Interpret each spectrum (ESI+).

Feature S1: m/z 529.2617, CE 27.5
(121.101, 5) (C9H13+), (137.060, 5) (C8H9O2+), (203.051, 5), (275.073, 18) (C9H16NaO8+), (335.094, 55) (C11H20NaO10+), (397.219, 24) (C19H34NaO7+), (529.261, 999) (C24H42NaO11+ precursor)
C24H42NaO11+; most likely C24H42O11 as [M+Na]+. No structure assigned. Estimated probability 0.99.

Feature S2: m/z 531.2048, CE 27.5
(369.152, 999) (C16H26NaO8+), (531.204, 577) (C22H36NaO13+ precursor)
C22H36NaO13+; most likely C22H36O13 as [M+Na]+. No structure assigned. Estimated probability 0.99.

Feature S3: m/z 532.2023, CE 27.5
(71.050, 410) (C4H7O+), (85.065, 69) (C5H9O+), (97.029, 50) (C5H5O2+), (113.060, 65) (C6H9O2+), (127.075, 179) (C7H11O2+), (131.070, 84) (C6H11O3+), (145.086, 999) (C7H13O3+), (163.039, 55) (C9H7O3+), (191.091, 61) (C8H15O5+)
C23H34NO13+; most likely C23H30O13 as [M+NH4]+. No structure assigned. Estimated probability 0.99.

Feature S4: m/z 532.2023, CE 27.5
(71.050, 385) (C4H7O+), (85.065, 53) (C5H9O+), (113.060, 54) (C6H9O2+), (127.075, 164) (C7H11O2+), (131.070, 82) (C6H11O3+), (145.086, 999) (C7H13O3+), (163.039, 57) (C9H7O3+), (191.091, 76) (C8H15O5+)
C23H34NO13+; most likely C23H30O13 as [M+NH4]+. No structure assigned. Estimated probability 0.99.

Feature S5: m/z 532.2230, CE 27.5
(69.034, 75) (C4H5O+), (71.050, 330) (C4H7O+), (85.029, 110) (C4H5O2+), (85.065, 42) (C5H9O+), (97.029, 52) (C5H5O2+), (113.060, 56) (C6H9O2+), (127.039, 41) (C6H7O3+), (127.075, 145) (C7H11O2+), (131.070, 88) (C6H11O3+), (145.086, 999) (C7H13O3+), (191.091, 176) (C8H15O5+), (335.133, 188) (C14H23O9+)
C20H38NO15+; most likely C20H34O15 as [M+NH4]+. No structure assigned. Estimated probability 0.93.

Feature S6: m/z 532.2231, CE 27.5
(69.034, 48) (C4H5O+), (71.050, 312) (C4H7O+), (85.029, 120) (C4H5O2+), (85.065, 41) (C5H9O+), (97.029, 52) (C5H5O2+), (113.060, 48) (C6H9O2+), (127.039, 50) (C6H7O3+), (127.075, 149) (C7H11O2+), (131.070, 74) (C6H11O3+), (145.049, 41) (C6H9O4+), (145.086, 999) (C7H13O3+), (173.081, 44) (C8H13O4+), (191.091, 150) (C8H15O5+), (335.133, 197) (C14H23O9+)
C20H38NO15+; most likely C20H34O15 as [M+NH4]+. No structure assigned. Estimated probability 0.94.

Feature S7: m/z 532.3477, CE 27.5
(53.039, 113) (C4H5+), (55.055, 111) (C4H7+), (57.034, 104) (C3H5O+), (57.071, 855) (C4H9+), (61.029, 52) (C2H5O2+), (67.055, 419) (C5H7+), (69.034, 538) (C4H5O+), (69.071, 225) (C5H9+), (71.086, 713) (C5H11+), (79.055, 60) (C6H7+), (81.034, 779) (C5H5O+), (81.066, 63), (81.070, 381) (C6H9+), (83.086, 218) (C6H11+), (85.029, 522) (C4H5O2+), (85.102, 349) (C6H13+), (91.055, 62) (C7H7+), (93.070, 60) (C7H9+), (95.086, 719) (C7H11+), (97.029, 727) (C5H5O2+), (97.101, 80) (C7H13+), (99.044, 146) (C5H7O2+), (104.107, 147), (105.001, 60), (109.029, 476) (C6H5O2+), (109.101, 237) (C8H13+), (123.117, 97) (C9H15+), (127.039, 999) (C6H7O3+), (127.903, 57), (145.049, 317) (C6H9O4+), (239.236, 927) (C16H31O+), (239.259, 82), (383.278, 629) (C22H39O5+), (401.289, 768) (C22H41O6+), (416.345, 57), (473.300, 131) (C24H43NO8+•)
C27H50NO9+; most likely C27H46O9 as [M+NH4]+. No structure assigned. Estimated probability 0.93.

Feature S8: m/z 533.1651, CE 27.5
(153.018, 42) (C7H5O4+), (271.060, 999) (C15H11O5+)
The ion is C26H29O12+. Class: Flavonoids. Estimated probability 1.00.

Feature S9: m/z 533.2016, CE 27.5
(57.034, 41) (C3H5O+), (69.034, 106) (C4H5O+), (85.029, 203) (C4H5O2+), (97.029, 72) (C5H5O2+), (133.101, 40) (C10H13+), (137.060, 40) (C8H9O2+), (161.060, 40) (C10H9O2+), (162.068, 54), (167.070, 66) (C9H11O3+), (235.076, 60) (C16H11O2+), (249.091, 57) (C17H13O2+), (265.086, 92) (C17H13O3+), (266.094, 51), (267.102, 41) (C17H15O3+), (277.085, 42) (C18H13O3+), (281.079, 46), (292.109, 51), (293.118, 72) (C19H17O3+), (311.127, 42) (C19H19O4+), (321.112, 56) (C20H17O4+), (325.106, 91) (C19H17O5+), (327.123, 54) (C19H19O5+), (339.122, 381) (C20H19O5+), (341.139, 43) (C20H21O5+), (353.139, 127) (C21H21O5+), (371.149, 999) (C21H23O6+), (372.151, 43), (373.165, 127) (C21H25O6+)
The ion is C27H33O11+. Estimated probability 0.94.

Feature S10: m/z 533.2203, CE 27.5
(371.167, 999) (C16H28NaO8+), (533.220, 783) (C22H38NaO13+ precursor)
C22H38NaO13+; most likely C22H38O13 as [M+Na]+. No structure assigned. Estimated probability 0.96.
Chance of each structure for C22H38O13 [M+Na]+: CC(C)CC(=O)OC1C(CO)OC(OC2(CO)OC(CO)C(O)C2O)C(OC(=O)CC(C)C)C1O 0.05 | CC(C)CC(=O)OC1C(CO)OC(OC2(CO)OC(CO)C(O)C2O)C(O)C1OC(=O)CC(C)C 0.04 | CCC(C)C(=O)OC1C(O)C(OC2(CO)OC(CO)C(O)C2O)OC(CO)C1OC(=O)CC(C)C 0.03 | not listed 0.88

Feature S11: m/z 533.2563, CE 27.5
(335.095, 22) (C11H20NaO10+), (445.204, 242) (C19H34NaO10+), (533.256, 999) (C23H42NaO12+ precursor)
C23H42NaO12+; most likely C23H42O12 as [M+Na]+. No structure assigned. Estimated probability 0.98.

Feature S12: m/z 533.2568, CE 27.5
(275.073, 10) (C9H16NaO8+), (313.162, 21) (C14H26NaO6+), (317.084, 10) (C11H18NaO9+), (335.094, 39) (C11H20NaO10+), (401.215, 12) (C18H34NaO8+), (445.204, 247) (C19H34NaO10+), (533.256, 999) (C23H42NaO12+ precursor)
C23H42NaO12+; most likely C23H42O12 as [M+Na]+. No structure assigned. Estimated probability 0.97.

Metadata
Species named by the depositors: Clematis chinensis
Mass spectrometer: Q Exactive
Project: Reference metabolome of Clematis chinensis, several tissues, redundant spectra removed
